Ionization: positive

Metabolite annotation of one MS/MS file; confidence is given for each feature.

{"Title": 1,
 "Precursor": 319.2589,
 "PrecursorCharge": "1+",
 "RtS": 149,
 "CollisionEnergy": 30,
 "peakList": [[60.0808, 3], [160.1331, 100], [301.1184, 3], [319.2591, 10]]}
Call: Ion formula C16H35N2O4+; adduct and structure open. Estimated probability 0.94.
Peak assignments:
160.1331 = C8H18NO2+
319.2591 = C16H35N2O4+ (precursor)

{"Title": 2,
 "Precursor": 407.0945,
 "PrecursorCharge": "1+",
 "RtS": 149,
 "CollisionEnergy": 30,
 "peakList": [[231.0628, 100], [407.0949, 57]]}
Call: Ion C17H20NaO10+, likely [M+Na]+ of C17H20O10; structure open. Estimated probability 0.95.
Peak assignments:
231.0628 = C11H12NaO4+
407.0949 = C17H20NaO10+ (precursor)

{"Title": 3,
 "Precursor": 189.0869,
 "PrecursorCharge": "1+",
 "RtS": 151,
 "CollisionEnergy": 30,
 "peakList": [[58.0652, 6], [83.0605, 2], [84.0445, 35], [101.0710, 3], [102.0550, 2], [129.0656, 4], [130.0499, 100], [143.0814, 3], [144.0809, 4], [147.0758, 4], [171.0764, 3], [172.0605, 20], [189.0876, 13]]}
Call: C7H12N2O4, seen as [M+H]+. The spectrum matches Aceglutamide, CC(=O)NC(CCC(N)=O)C(=O)O (MSI level 2).
Peak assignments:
83.0605 = C4H7N2+
84.0445 = C4H6NO+
101.0710 = C4H9N2O+ (C3H4O3 lost)
102.0550 = C4H8NO2+ (C3H5NO2 lost)
129.0656 = C5H9N2O2+ (C2H4O2 lost)
130.0499 = C5H8NO3+ (C2H5NO lost)
143.0814 = C6H11N2O2+ (CH2O2 lost)
147.0758 = C5H11N2O3+ (C2H2O lost)
171.0764 = C7H11N2O3+ (H2O lost)
172.0605 = C7H10NO4+ (NH3 lost)
189.0876 = C7H13N2O4+ (precursor)

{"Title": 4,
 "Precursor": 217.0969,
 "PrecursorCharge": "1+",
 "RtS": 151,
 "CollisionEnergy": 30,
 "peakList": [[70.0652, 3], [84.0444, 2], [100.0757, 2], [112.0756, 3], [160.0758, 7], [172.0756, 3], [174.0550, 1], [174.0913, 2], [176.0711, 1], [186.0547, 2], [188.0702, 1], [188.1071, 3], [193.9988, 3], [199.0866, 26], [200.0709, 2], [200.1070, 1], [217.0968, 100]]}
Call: Ion C12H13N2O2+, likely [M+H]+ of C12H12N2O2; structure open. Estimated probability 0.85.
Peak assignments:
70.0652 = C4H8N+
84.0444 = C4H6NO+
112.0756 = C6H10NO+
160.0758 = C10H10NO+ (C2H3NO lost)
172.0756 = C11H10NO+ (CH3NO lost)
174.0550 = C10H8NO2+ (C2H5N lost)
174.0913 = C11H12NO+ (HNCO lost)
186.0547 = C11H8NO2+ (CH5N lost)
188.0702 = C11H10NO2+ (CH3N lost)
199.0866 = C12H11N2O+ (H2O lost)
200.0709 = C12H10NO2+ (NH3 lost)
217.0968 = C12H13N2O2+ (precursor)

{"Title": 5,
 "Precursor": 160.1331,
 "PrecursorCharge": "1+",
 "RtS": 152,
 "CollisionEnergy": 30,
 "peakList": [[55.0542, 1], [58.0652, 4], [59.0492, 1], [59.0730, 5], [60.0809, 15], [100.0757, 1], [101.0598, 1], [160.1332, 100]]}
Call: Ion formula C8H18NO2+; adduct and structure open. Estimated probability 1.00.
Peak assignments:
58.0652 = C3H8N+
59.0492 = C3H7O+
60.0809 = C3H10N+
100.0757 = C5H10NO+ (C3H8O lost)
101.0598 = C5H9O2+ (C3H9N lost)
160.1332 = C8H18NO2+ (precursor)

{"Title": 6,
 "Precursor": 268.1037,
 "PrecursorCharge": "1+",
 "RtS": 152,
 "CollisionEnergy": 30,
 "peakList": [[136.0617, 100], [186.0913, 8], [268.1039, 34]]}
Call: Ion formula C10H14N5O4+; adduct and structure open. Estimated probability 0.97.
Chance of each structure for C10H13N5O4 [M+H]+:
0.12 2-(hydroxymethyl)-5-(2-imino-1H-purin-9-yl)oxolane-3,4-diol, N=c1nc2c(c[nH]1)ncn2C1OC(CO)C(O)C1O
0.06 Adenosine, Nc1ncnc2c1ncn2C1OC(CO)C(O)C1O
0.03 2-(6-aminopurin-9-yl)-5-methoxyoxolane-3,4-diol, COC1OC(n2cnc3c(N)ncnc32)C(O)C1O
0.79 not listed
Peak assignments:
136.0617 = C5H6N5+
268.1039 = C10H14N5O4+ (precursor)

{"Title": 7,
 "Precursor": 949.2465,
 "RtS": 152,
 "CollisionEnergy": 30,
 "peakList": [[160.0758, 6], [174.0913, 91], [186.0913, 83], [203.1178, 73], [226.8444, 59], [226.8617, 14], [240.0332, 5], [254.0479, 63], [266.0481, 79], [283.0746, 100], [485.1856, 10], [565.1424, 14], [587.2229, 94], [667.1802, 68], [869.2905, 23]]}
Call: Not annotated.

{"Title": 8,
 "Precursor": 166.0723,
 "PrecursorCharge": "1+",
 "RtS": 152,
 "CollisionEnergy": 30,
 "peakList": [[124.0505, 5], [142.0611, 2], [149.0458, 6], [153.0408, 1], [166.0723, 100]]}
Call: Ion C6H8N5O+, likely [M+H]+ of C6H7N5O; structure open. Estimated probability 0.98.
Chance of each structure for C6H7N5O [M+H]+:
0.32 7-MeG, Cn1cnc2nc(N)nc(O)c21
0.09 9-Methylguanine, Cn1cnc2c(O)nc(N)nc21
0.06 2-amino-6,7-dihydro-3H-pteridin-4-one, Nc1nc2c(c(=O)[nH]1)=NCCN=2
0.53 not listed
Peak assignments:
124.0505 = C5H6N3O+ (CH2N2 lost)
149.0458 = C6H5N4O+ (NH3 lost)
166.0723 = C6H8N5O+ (precursor)

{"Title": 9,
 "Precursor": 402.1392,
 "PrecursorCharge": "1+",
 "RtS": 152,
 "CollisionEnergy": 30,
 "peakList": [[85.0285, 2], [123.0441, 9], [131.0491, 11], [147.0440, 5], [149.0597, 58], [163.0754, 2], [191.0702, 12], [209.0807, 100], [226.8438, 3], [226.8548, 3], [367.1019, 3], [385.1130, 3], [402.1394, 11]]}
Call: Ion C17H24NO10+, likely [M+NH4]+ of C17H20O10; structure open. Estimated probability 0.98.
Chance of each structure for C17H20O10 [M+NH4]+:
0.13 O=C1CCC(Cc2ccc(O)c(OC3OC(C(=O)O)C(O)C(O)C3O)c2)O1
0.10 O=C1CCC(Cc2ccc(OC3OC(C(=O)O)C(O)C(O)C3O)c(O)c2)O1
0.77 not listed
Peak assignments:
123.0441 = C7H7O2+
131.0491 = C9H7O+
147.0440 = C9H7O2+
149.0597 = C9H9O2+
191.0702 = C11H11O3+
209.0807 = C11H13O4+
402.1394 = C17H24NO10+ (precursor)

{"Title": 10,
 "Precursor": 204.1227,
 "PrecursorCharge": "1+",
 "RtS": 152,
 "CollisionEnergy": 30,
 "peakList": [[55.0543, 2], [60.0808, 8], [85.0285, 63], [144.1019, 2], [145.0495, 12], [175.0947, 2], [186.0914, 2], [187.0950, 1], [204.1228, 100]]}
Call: Ion formula C9H18NO4+; adduct and structure open. Class: Carboxylic acids and derivatives. Estimated probability 1.00.
Peak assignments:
60.0808 = C3H10N+
85.0285 = C4H5O2+
145.0495 = C6H9O4+ (C3H9N lost)
204.1228 = C9H18NO4+ (precursor)

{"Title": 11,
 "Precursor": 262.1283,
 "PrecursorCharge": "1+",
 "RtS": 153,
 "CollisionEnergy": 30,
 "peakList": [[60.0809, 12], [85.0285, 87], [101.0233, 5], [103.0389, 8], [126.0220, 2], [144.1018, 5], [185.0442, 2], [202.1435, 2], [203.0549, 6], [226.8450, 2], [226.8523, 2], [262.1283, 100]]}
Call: C11H19NO6, seen as [M+H]+: CAR 4:1;O2. The places of the oxygens and of any double bond are not determined. Class: acylcarnitine.
Peak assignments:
60.0809 = C3H10N+
85.0285 = C4H5O2+
101.0233 = C4H5O3+
103.0389 = C4H7O3+
144.1018 = C7H14NO2+
185.0442 = C8H9O5+ (C3H11NO lost)
203.0549 = C8H11O6+ (C3H9N lost)
262.1283 = C11H20NO6+ (precursor)

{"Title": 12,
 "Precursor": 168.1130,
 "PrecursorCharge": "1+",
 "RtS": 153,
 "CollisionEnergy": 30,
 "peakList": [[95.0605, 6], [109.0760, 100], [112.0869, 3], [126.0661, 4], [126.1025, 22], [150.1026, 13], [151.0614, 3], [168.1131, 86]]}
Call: Ion C8H14N3O+, likely [M+H]+ of C8H13N3O; structure open. Estimated probability 0.96.
Peak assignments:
95.0605 = C5H7N2+ (C3H7NO lost)
109.0760 = C6H9N2+ (C2H5NO lost)
126.0661 = C5H8N3O+ (C3H6 lost)
126.1025 = C6H12N3+ (C2H2O lost)
150.1026 = C8H12N3+ (H2O lost)
168.1131 = C8H14N3O+ (precursor)
